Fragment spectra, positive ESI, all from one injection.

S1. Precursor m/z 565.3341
(62.926,2),
(253.104,1) "C11H18NaO5+",
(303.192,1) "C17H28NaO3+",
(335.218,26) "C18H32NaO4+",
(336.221,7),
(475.301,12) "C26H44NaO6+ (loss of C3H6O3)",
(476.305,4),
(533.306,3) "C28H46NaO8+ (loss of CH4O)",
(534.310,1),
(565.332,100) "precursor"
ID: C29H50NaO9+; most likely C29H50O9 as [M+Na]+. No structure assigned. Estimated probability 0.97. Eluted at 10.0 min.

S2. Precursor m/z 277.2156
(95.085,3) "C7H11+",
(121.101,4) "C9H13+",
(135.116,5) "C10H15+",
(147.116,3) "C11H15+",
(149.132,4) "C11H17+",
(151.111,3) "C10H15O+",
(165.127,6) "C11H17O+",
(179.142,5) "C12H19O+ (loss of C6H10O)",
(193.158,4) "C13H21O+ (loss of C5H8O)",
(231.210,10) "C17H27+ (loss of CH2O2)",
(241.194,5) "C18H25+ (loss of 2 H2O)",
(249.220,40) "C17H29O+ (loss of CO)",
(259.205,9) "C18H27O+ (loss of H2O)",
(277.215,100) "precursor"
ID: The ion is C18H29O2+. Estimated probability 1.00. Eluted at 10.1 min.

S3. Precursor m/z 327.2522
(81.070,4),
(90.054,19),
(121.101,4) "C9H13+",
(135.116,4),
(147.116,4) "C11H15+",
(161.132,3),
(231.210,8) "C17H27+ (loss of C2H8O4)",
(249.220,17) "C17H29O+ (loss of C2H6O3)",
(253.160,3),
(259.204,9) "C18H27O+ (loss of CH8O3)",
(267.173,3),
(277.215,100) "C18H29O2+ (loss of CH6O2)",
(295.168,6),
(295.226,13) "C18H31O3+ (loss of CH4O)"
ID: The ion is C19H35O4+. Another ion of the same compound would help confirm this. Estimated probability 0.96. Eluted at 10.1 min.

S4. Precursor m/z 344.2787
(90.054,100) "C3H8NO2+",
(97.100,5) "C7H13+",
(107.085,5) "C8H11+",
(113.059,6) "C6H9O2+",
(121.100,8) "C9H13+",
(135.117,6) "C10H15+",
(163.147,5) "C12H19+",
(219.209,8) "C16H27+",
(230.162,6),
(266.247,6) "C17H32NO+ (loss of C2H6O3)",
(312.202,18),
(326.217,7),
(326.259,7),
(335.998,7)
ID: The ion is C19H38NO4+. Likely class: Carboxylic acids and derivatives. Estimated probability 0.98. Eluted at 10.1 min.

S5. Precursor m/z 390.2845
(97.065,5) "C6H9O+",
(101.059,14) "C5H9O2+",
(111.043,26) "C6H7O2+",
(115.075,29) "C6H11O2+",
(129.054,99) "C6H9O3+",
(143.070,58) "C7H11O3+",
(147.065,39) "C6H11O4+",
(161.080,100) "C7H13O4+",
(163.148,20) "C12H19+",
(181.158,23) "C12H21O+",
(213.184,12) "C13H25O2+",
(309.208,6),
(327.218,6),
(384.001,9)
ID: C20H40NO6+; most likely C20H36O6 as [M+NH4]+. No structure assigned. Likely class: Fatty Acyls. Estimated probability 0.97. Eluted at 10.2 min.

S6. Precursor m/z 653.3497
(125.096,4),
(189.111,4),
(203.127,7) "C10H19O4+",
(211.093,10) "C9H16NaO4+",
(225.109,17) "C10H18NaO4+",
(429.247,8) "C22H37O8+",
(443.263,4),
(451.229,100) "C22H36NaO8+",
(452.232,44),
(453.236,5),
(465.244,54) "C23H38NaO8+",
(466.248,26),
(467.251,3),
(653.348,59) "precursor"
ID: C32H54NaO12+; most likely C32H54O12 as [M+Na]+. No structure assigned. Estimated probability 0.97. Eluted at 10.2 min.

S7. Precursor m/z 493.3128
(54.924,1),
(303.193,1),
(335.218,25) "C18H32NaO4+",
(336.222,4),
(391.281,1),
(461.286,2) "C25H42NaO6+ (loss of CH4O)",
(493.312,100) "precursor"
ID: C26H46NaO7+; most likely C26H46O7 as [M+Na]+. No structure assigned. Estimated probability 0.98. Eluted at 10.2 min.

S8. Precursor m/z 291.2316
(109.101,4) "C8H13+",
(121.101,7) "C9H13+",
(135.116,7) "C10H15+",
(149.132,6) "C11H17+",
(163.148,4) "C12H19+",
(165.127,9) "C11H17O+",
(179.142,7) "C12H19O+",
(193.158,6) "C13H21O+ (loss of C6H10O)",
(207.174,5) "C14H23O+ (loss of C5H8O)",
(245.226,11) "C18H29+ (loss of CH2O2)",
(255.210,4) "C19H27+ (loss of 2 H2O)",
(263.236,61) "C18H31O+ (loss of CO)",
(273.220,7) "C19H29O+ (loss of H2O)",
(291.231,100) "precursor"
ID: The ion is C19H31O2+. Estimated probability 1.00. Eluted at 10.3 min.

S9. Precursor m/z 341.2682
(90.054,8),
(91.057,6),
(109.100,4),
(121.101,4),
(135.116,4),
(245.225,5) "C18H29+ (loss of C2H8O4)",
(263.236,21) "C18H31O+ (loss of C2H6O3)",
(267.210,4),
(273.220,4) "C19H29O+ (loss of CH8O3)",
(281.189,4),
(291.231,100) "C19H31O2+ (loss of CH6O2)",
(309.184,4),
(309.220,6),
(323.229,5)
ID: C20H37O4+; most likely C20H36O4 as [M+H]+. No structure assigned. Estimated probability 0.92. Eluted at 10.3 min.

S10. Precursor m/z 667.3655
(125.095,3),
(203.127,7) "C10H19O4+",
(225.109,18) "C10H18NaO4+",
(443.263,7) "C23H39O8+",
(465.244,100) "C23H38NaO8+",
(466.248,31),
(467.255,5),
(479.260,3),
(667.364,42) "precursor"
ID: C33H56NaO12+; most likely C33H56O12 as [M+Na]+. No structure assigned. Likely class: Glycerolipids. Estimated probability 0.99. Eluted at 10.4 min.
Possible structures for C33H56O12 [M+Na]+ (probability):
- COC(=O)CCCCCCCC(=O)OCC(COC(=O)CCCCCCCC(=O)OC)OC(=O)CCCCCCCC(=O)OC (in silico), p=0.20
- none of these, p=0.80

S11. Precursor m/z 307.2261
(81.068,4),
(95.084,5),
(109.101,6) "C8H13+",
(121.101,3) "C9H13+",
(123.116,4) "C9H15+",
(125.059,3) "C7H9O2+",
(135.116,3) "C10H15+",
(143.070,5) "C7H11O3+",
(237.221,6) "C16H29O+ (loss of C3H2O2)",
(261.221,4) "C18H29O+ (loss of CH2O2)",
(263.236,2) "C18H31O+ (loss of CO2)",
(279.231,19) "C18H31O2+ (loss of CO)",
(289.216,8) "C19H29O2+ (loss of H2O)",
(307.227,100) "precursor"
ID: The ion is C19H31O3+. Estimated probability 0.99. Eluted at 10.4 min.

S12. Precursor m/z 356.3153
(109.101,5) "C8H13+",
(127.111,11) "C8H15O+",
(180.174,7) "C12H22N+",
(181.159,4),
(198.186,4),
(212.202,5),
(226.179,100) "C13H24NO2+",
(245.119,4),
(245.173,6),
(282.135,32),
(289.145,4),
(292.202,3),
(306.251,4),
(319.154,54)
ID: The ion is C21H42NO3+. Estimated probability 0.92. Eluted at 10.4 min.
Possible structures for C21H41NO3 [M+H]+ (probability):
- 13-(octanoylamino)tridecanoic acid, CCCCCCCC(=O)NCCCCCCCCCCCCC(=O)O, p=0.18
- none of these, p=0.82

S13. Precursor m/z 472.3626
(95.085,12) "C7H11+",
(109.101,12) "C8H13+",
(121.101,10) "C9H13+",
(123.117,11) "C9H15+",
(129.054,12) "C6H9O3+",
(135.116,10) "C10H15+",
(191.180,8),
(327.267,16) "C23H35O+",
(345.277,81) "C23H37O2+",
(355.261,34) "C24H35O2+",
(363.287,13) "C23H39O3+",
(373.272,78) "C24H37O3+ (loss of C2H13NO3)",
(391.283,100) "C24H39O4+ (loss of C2H11NO2)",
(405.298,14) "C25H41O4+ (loss of CH9NO2)"
ID: C26H50NO6+; most likely C26H46O6 as [M+NH4]+. No structure assigned. Estimated probability 0.92. Eluted at 10.5 min.

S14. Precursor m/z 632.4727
(87.044,15) "C4H7O2+",
(89.059,18),
(133.085,14),
(147.079,10) "C10H11O+",
(149.095,7) "C10H13O+",
(161.095,12) "C11H13O+",
(163.111,8) "C11H15O+",
(165.090,11) "C10H13O2+",
(205.122,18) "C13H17O2+",
(225.148,18) "C13H21O3+",
(233.189,27) "C16H25O+",
(277.215,100) "C18H29O2+",
(311.184,8) "C17H27O5+",
(504.300,10)
ID: C34H66NO9+; most likely C34H62O9 as [M+NH4]+. No structure assigned. Estimated probability 0.97. Eluted at 10.5 min.

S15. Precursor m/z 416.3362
(289.252,6) "C20H33O+",
(299.236,7) "C21H31O+",
(307.262,11) "C20H35O2+",
(317.246,36) "C21H33O2+ (loss of C2H13NO3)",
(321.277,5) "C21H37O2+ (loss of C2H9NO3)",
(331.263,3),
(335.257,100) "C21H35O3+ (loss of C2H11NO2)",
(349.273,4) "C22H37O3+ (loss of CH9NO2)",
(367.283,7) "C22H39O4+ (loss of CH7NO)"
ID: C23H46NO5+; most likely C23H42O5 as [M+NH4]+. No structure assigned. Estimated probability 0.97. Eluted at 10.6 min.

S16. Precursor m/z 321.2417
(81.069,7) "C6H9+",
(95.085,13) "C7H11+",
(109.101,10) "C8H13+",
(121.101,5) "C9H13+",
(123.116,8) "C9H15+",
(135.116,6) "C10H15+",
(137.132,4) "C10H17+",
(143.070,5) "C7H11O3+",
(149.132,4) "C11H17+",
(251.236,4) "C17H31O+ (loss of C3H2O2)",
(275.236,6) "C19H31O+ (loss of CH2O2)",
(293.247,18) "C19H33O2+ (loss of CO)",
(303.231,15) "C20H31O2+ (loss of H2O)",
(321.242,100) "precursor"
ID: The ion is C20H33O3+. Estimated probability 0.99. Eluted at 10.6 min.

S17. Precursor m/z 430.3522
(95.085,6) "C7H11+",
(109.101,8) "C8H13+",
(123.117,6) "C9H15+",
(285.258,8),
(303.267,12) "C21H35O+",
(313.252,17) "C22H33O+",
(321.278,21) "C21H37O2+",
(331.262,71) "C22H35O2+ (loss of C2H13NO3)",
(335.293,21) "C22H39O2+ (loss of C2H9NO3)",
(345.278,27) "C23H37O2+ (loss of CH11NO3)",
(349.273,100) "C22H37O3+ (loss of C2H11NO2)",
(363.289,16) "C23H39O3+ (loss of CH9NO2)",
(381.299,6) "C23H41O4+ (loss of CH7NO)",
(430.351,6) "precursor"
ID: The ion is C24H48NO5+. Estimated probability 1.00. Eluted at 10.7 min.

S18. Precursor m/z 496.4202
(57.070,8) "C4H9+",
(71.085,16) "C5H11+",
(85.101,15) "C6H13+",
(89.059,100),
(107.070,10) "C4H11O3+",
(130.086,7),
(133.085,83),
(177.112,23),
(195.122,5) "C8H19O5+",
(224.200,12) "C14H26NO+",
(239.148,6) "C10H23O6+",
(256.226,25) "C15H30NO2+",
(283.174,18) "C12H27O7+",
(464.373,6)
ID: The ion is C26H58NO7+. Estimated probability 0.99. Eluted at 10.8 min.

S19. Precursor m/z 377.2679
(135.116,14) "C10H15+",
(149.095,8) "C10H13O+",
(153.127,14) "C10H17O+",
(163.148,9) "C12H19+",
(175.111,8) "C12H15O+",
(181.158,7) "C12H21O+",
(231.158,14) "C12H23O4+",
(259.190,8) "C14H27O4+",
(261.184,4) "C17H25O2+",
(289.215,91) "C19H29O2+ (loss of C4H8O2)",
(317.246,15) "C21H33O2+ (loss of C2H4O2)",
(321.242,5) "C20H33O3+ (loss of C3H4O)",
(345.241,100) "C22H33O3+ (loss of CH4O)",
(377.267,11) "precursor"
ID: The ion is C23H37O4+. Estimated probability 0.99. Eluted at 10.8 min.

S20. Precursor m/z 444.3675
(95.085,7) "C7H11+",
(109.100,8) "C8H13+",
(121.100,6) "C9H13+",
(123.116,7) "C9H15+",
(135.116,6) "C10H15+",
(299.271,6) "C22H35+",
(317.282,14) "C22H37O+",
(327.266,14) "C23H35O+",
(335.293,21) "C22H39O2+",
(345.277,69) "C23H37O2+ (loss of C2H13NO3)",
(349.308,15) "C23H41O2+ (loss of C2H9NO3)",
(359.292,18) "C24H39O2+ (loss of CH11NO3)",
(363.288,100) "C23H39O3+ (loss of C2H11NO2)",
(377.303,17) "C24H41O3+ (loss of CH9NO2)"
ID: The ion is C25H50NO5+. Estimated probability 1.00. Eluted at 10.9 min.

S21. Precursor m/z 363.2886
(81.069,7) "C6H9+",
(95.085,11) "C7H11+",
(109.100,9) "C8H13+",
(121.100,9) "C9H13+",
(123.116,6) "C9H15+",
(135.116,8) "C10H15+",
(175.147,5) "C13H19+",
(299.272,7) "C22H35+ (loss of CH2O2 + H2O)",
(303.267,18) "C21H35O+ (loss of C2H4O2)",
(317.282,12) "C22H37O+ (loss of CH2O2)",
(331.261,74) "C22H35O2+ (loss of CH4O)",
(335.293,7) "C22H39O2+ (loss of CO)",
(345.277,16) "C23H37O2+ (loss of H2O)",
(363.288,100) "precursor"
ID: The ion is C23H39O3+. Estimated probability 1.00. Possibly an in-source product of S20. Eluted at 10.9 min.

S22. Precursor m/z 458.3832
(81.069,14) "C6H9+",
(95.085,19) "C7H11+",
(109.101,14) "C8H13+",
(123.116,20) "C9H15+",
(135.116,20) "C10H15+",
(149.132,17) "C11H17+",
(331.298,21) "C23H39O+",
(341.283,42) "C24H37O+",
(349.306,21),
(359.293,100) "C24H39O2+ (loss of C2H13NO3)",
(363.326,21),
(373.309,42) "C25H41O2+ (loss of CH11NO3)",
(377.304,70) "C24H41O3+ (loss of C2H11NO2)",
(391.320,30) "C25H43O3+ (loss of CH9NO2)"
ID: C26H52NO5+; most likely C26H48O5 as [M+NH4]+. No structure assigned. Estimated probability 0.99. Eluted at 11.0 min.

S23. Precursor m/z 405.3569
(57.069,11) "C4H9+",
(71.085,21) "C5H11+",
(85.101,20) "C6H13+",
(89.059,100),
(95.085,8) "C7H11+",
(97.101,7) "C7H13+",
(107.070,15) "C4H11O3+",
(109.100,6) "C8H13+",
(130.086,8),
(133.085,52),
(151.096,11) "C6H15O4+",
(177.112,6),
(195.122,18) "C8H19O5+",
(373.273,9)
ID: C23H49O5+; most likely C23H48O5 as [M+H]+. No structure assigned. Likely class: Organooxygen compounds. Estimated probability 0.96. Eluted at 11.1 min.
Possible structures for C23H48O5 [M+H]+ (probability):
- 2-[2-[2-(2-pentadecoxyethoxy)ethoxy]ethoxy]ethanol, CCCCCCCCCCCCCCCOCCOCCOCCOCCO, p=0.30
- CC(C)CCCC(C)CCCC(C)CCOCCOCCOCCOCCO, p=0.04
- none of these, p=0.66

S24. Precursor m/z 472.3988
(95.085,9) "C7H11+",
(109.101,10) "C8H13+",
(123.116,10) "C9H15+",
(135.116,8) "C10H15+",
(149.132,9) "C11H17+",
(177.163,8) "C13H21+",
(345.314,12) "C24H41O+",
(355.298,29) "C25H39O+",
(363.324,19) "C24H43O2+",
(373.309,100) "C25H41O2+ (loss of C2H13NO3)",
(377.340,14) "C25H45O2+ (loss of C2H9NO3)",
(387.324,31) "C26H43O2+ (loss of CH11NO3)",
(391.319,82) "C25H43O3+ (loss of C2H11NO2)",
(405.335,31) "C26H45O3+ (loss of CH9NO2)"
ID: The ion is C27H54NO5+. Estimated probability 1.00. Eluted at 11.2 min.

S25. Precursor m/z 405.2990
(81.069,19) "C6H9+",
(95.085,35) "C7H11+",
(109.100,26) "C8H13+",
(121.101,19) "C9H13+",
(135.116,20) "C10H15+",
(163.147,22) "C12H19+",
(175.111,21) "C12H15O+",
(259.189,17) "C14H27O4+",
(289.216,67) "C19H29O2+",
(317.246,78) "C21H33O2+ (loss of C4H8O2)",
(345.279,25),
(373.271,100) "C24H37O3+ (loss of CH4O)",
(373.309,55),
(387.325,17)
ID: The ion is C25H41O4+. Estimated probability 0.94. Eluted at 11.2 min.

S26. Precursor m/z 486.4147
(95.085,15) "C7H11+",
(109.101,12) "C8H13+",
(123.116,12) "C9H15+",
(137.132,11) "C10H17+",
(149.131,13) "C11H17+",
(175.148,10) "C13H19+",
(359.331,11),
(369.313,35) "C26H41O+",
(377.339,12) "C25H45O2+",
(387.324,100) "C26H43O2+ (loss of C2H13NO3)",
(391.358,11),
(401.339,37) "C27H45O2+ (loss of CH11NO3)",
(405.334,69) "C26H45O3+ (loss of C2H11NO2)",
(419.350,28) "C27H47O3+ (loss of CH9NO2)"
ID: C28H56NO5+; most likely C28H52O5 as [M+NH4]+. No structure assigned. Estimated probability 0.95. Eluted at 11.3 min.

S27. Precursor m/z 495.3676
(157.085,20) "C8H13O3+",
(285.257,14) "C21H33+",
(303.267,65) "C21H35O+",
(345.277,12) "C23H37O2+",
(361.272,33) "C23H37O3+",
(363.288,100) "C23H39O3+",
(367.298,22) "C26H39O+",
(385.309,34) "C26H41O2+",
(395.293,17) "C27H39O2+",
(399.324,40) "C27H43O2+ (loss of C2H8O4)",
(417.334,16) "C27H45O3+ (loss of C2H6O3)",
(427.319,20) "C28H43O3+ (loss of CH8O3)",
(445.330,20) "C28H45O4+ (loss of CH6O2)",
(477.355,12) "C29H49O5+ (loss of H2O)"
ID: C29H51O6+; most likely C29H50O6 as [M+H]+. No structure assigned. Estimated probability 0.95. Eluted at 11.3 min.

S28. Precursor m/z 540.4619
(83.085,9) "C6H11+",
(95.085,16) "C7H11+",
(97.101,14) "C7H13+",
(109.101,16) "C8H13+",
(133.101,9) "C10H13+",
(147.116,8) "C11H15+",
(151.147,9) "C11H19+",
(175.148,65) "C13H19+",
(193.158,61) "C13H21O+",
(211.168,35) "C13H23O2+",
(228.195,100) "C13H26NO2+",
(229.179,25) "C13H25O3+",
(245.226,9) "C18H29+",
(263.237,8) "C18H31O+"
ID: Best ion formula, uncertain: C32H62NO5+. Estimated probability 0.76. Eluted at 11.8 min.

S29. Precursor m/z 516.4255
(83.085,19) "C6H11+",
(95.085,16) "C7H11+",
(97.101,28) "C7H13+",
(109.101,18) "C8H13+",
(111.116,20) "C8H15+",
(123.116,16) "C9H15+",
(155.106,17) "C9H15O2+",
(155.143,22) "C10H19O+",
(173.117,40) "C9H17O3+",
(245.225,69) "C18H29+",
(253.251,28) "C17H33O+",
(263.236,79) "C18H31O+",
(281.246,49) "C18H33O2+",
(299.257,100) "C18H35O3+"
ID: C29H58NO6+; most likely C29H54O6 as [M+NH4]+. No structure assigned. Estimated probability 0.95. Eluted at 11.8 min.

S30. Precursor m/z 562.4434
(320.218,6) "C17H31NNaO3+",
(321.221,1),
(334.234,8) "C18H33NNaO3+",
(335.238,1),
(348.249,4) "C19H35NNaO3+",
(349.252,1),
(562.442,100) "precursor"
ID: C32H61NNaO5+; most likely C32H61NO5 as [M+Na]+. No structure assigned. Likely class: Carboxylic acids and derivatives. Estimated probability 0.97. Eluted at 13.2 min.
Possible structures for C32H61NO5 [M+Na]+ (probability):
- 2-(8-tetradecanoyloxyhexadecanoylamino)acetic acid, CCCCCCCCCCCCCC(=O)OC(CCCCCCCC)CCCCCCC(=O)NCC(=O)O, p=0.14
- CC(C)CCCCCCCCCCC(=O)OC(CCCCCCCCCCC(C)C)CC(=O)NCC(=O)O, p=0.07
- CCCCCCCCCCCCCC(=O)OC(CCCCCCCCCCCCC)CC(=O)NCC(=O)O (in silico), p=0.06
- none of these, p=0.73

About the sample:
MS platform: LTQ Orbitrap Elite
Run type: standard
Method: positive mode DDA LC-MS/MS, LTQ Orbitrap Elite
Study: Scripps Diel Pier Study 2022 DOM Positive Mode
